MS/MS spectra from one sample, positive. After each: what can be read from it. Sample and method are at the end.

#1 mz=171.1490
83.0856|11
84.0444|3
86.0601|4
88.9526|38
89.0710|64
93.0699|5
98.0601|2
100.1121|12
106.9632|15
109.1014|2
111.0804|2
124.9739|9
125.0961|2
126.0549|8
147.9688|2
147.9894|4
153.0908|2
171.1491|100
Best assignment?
C9H19N2O+; most likely C9H18N2O as [M+H]+. No structure assigned. RT 2.9 min.
Chance of each structure for C9H18N2O [M+H]+: 2-amino-N-cyclohexylpropanamide, CC(N)C(=O)NC1CCCCC1, p=14% | 1-Cyclohexyl-3-ethylurea, CCNC(=O)NC1CCCCC1, p=6% | none of these, p=80%
Annotated peaks: 171.1491 = precursor | 100.1121 = C6H14N+ loss of C3H5NO | 93.0699 = C7H9+ loss of C2H10N2O | 89.0710 = C3H9N2O+ loss of C6H10 | 86.0601 = C4H8NO+ loss of C5H11N | 83.0856 = C6H11+ loss of C3H8N2O

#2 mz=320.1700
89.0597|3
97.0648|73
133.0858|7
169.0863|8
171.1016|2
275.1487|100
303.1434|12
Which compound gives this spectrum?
Ion formula probably C14H26NO7+. RT 2.6 min.
Annotated peaks: 303.1434 = C14H23O7+ loss of NH3 | 275.1487 = C13H23O6+ loss of CH3NO | 169.0863 = C9H13O3+ | 133.0858 = C6H13O3+ | 97.0648 = C6H9O+

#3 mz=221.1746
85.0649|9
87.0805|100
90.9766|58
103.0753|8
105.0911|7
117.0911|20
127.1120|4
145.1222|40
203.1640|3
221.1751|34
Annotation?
C11H25O4+; most likely C11H24O4 as [M+H]+. No structure assigned. Class: Organooxygen compounds. RT 2.6 min.
Annotated peaks: 221.1751 = precursor | 145.1222 = C8H17O2+ loss of C3H8O2 | 127.1120 = C8H15O+ loss of C3H10O3 | 117.0911 = C6H13O2+ | 105.0911 = C5H13O2+ | 103.0753 = C5H11O2+ | 87.0805 = C5H11O+ | 85.0649 = C5H9O+

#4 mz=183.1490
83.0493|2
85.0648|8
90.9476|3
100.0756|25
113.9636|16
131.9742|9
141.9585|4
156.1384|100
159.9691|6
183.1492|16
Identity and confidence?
C10H19N2O+; most likely C10H18N2O as [M+H]+. No structure assigned. RT 2.7 min.
Annotated peaks: 183.1492 = precursor | 156.1384 = C9H18NO+ loss of HCN | 100.0756 = C5H10NO+ loss of C5H9N | 85.0648 = C5H9O+ loss of C5H10N2

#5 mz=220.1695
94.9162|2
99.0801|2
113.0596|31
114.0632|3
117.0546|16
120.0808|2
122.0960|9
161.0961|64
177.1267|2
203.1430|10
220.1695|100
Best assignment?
C14H22NO+; most likely C14H21NO as [M+H]+. No structure assigned. RT 2.8 min.
Chance of each structure for C14H21NO [M+H]+: 5-methoxy-N-propyl-1,2,3,4-tetrahydronaphthalen-2-amine, CCCNC1CCc2c(cccc2OC)C1, p=7% | 1,3-dimethyl-6-propoxy-1,2,3,4-tetrahydroisoquinoline, CCCOc1ccc2c(c1)CC(C)NC2C, p=3% | none of these, p=90%
Annotated peaks: 220.1695 = precursor | 203.1430 = C14H19O+ loss of NH3 | 161.0961 = C11H13O+ loss of C3H9N | 122.0960 = C8H12N+ loss of C6H10O

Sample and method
Organism: Homo sapiens
MS platform: Q Exactive
Study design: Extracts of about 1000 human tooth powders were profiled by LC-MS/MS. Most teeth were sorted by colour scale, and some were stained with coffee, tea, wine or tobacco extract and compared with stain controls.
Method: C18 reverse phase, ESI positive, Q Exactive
Material: tooth powder
Clinical group: no disease reported
Extract: methanol-water (1:1)
Data set: phase2 1000 teeth
Accession: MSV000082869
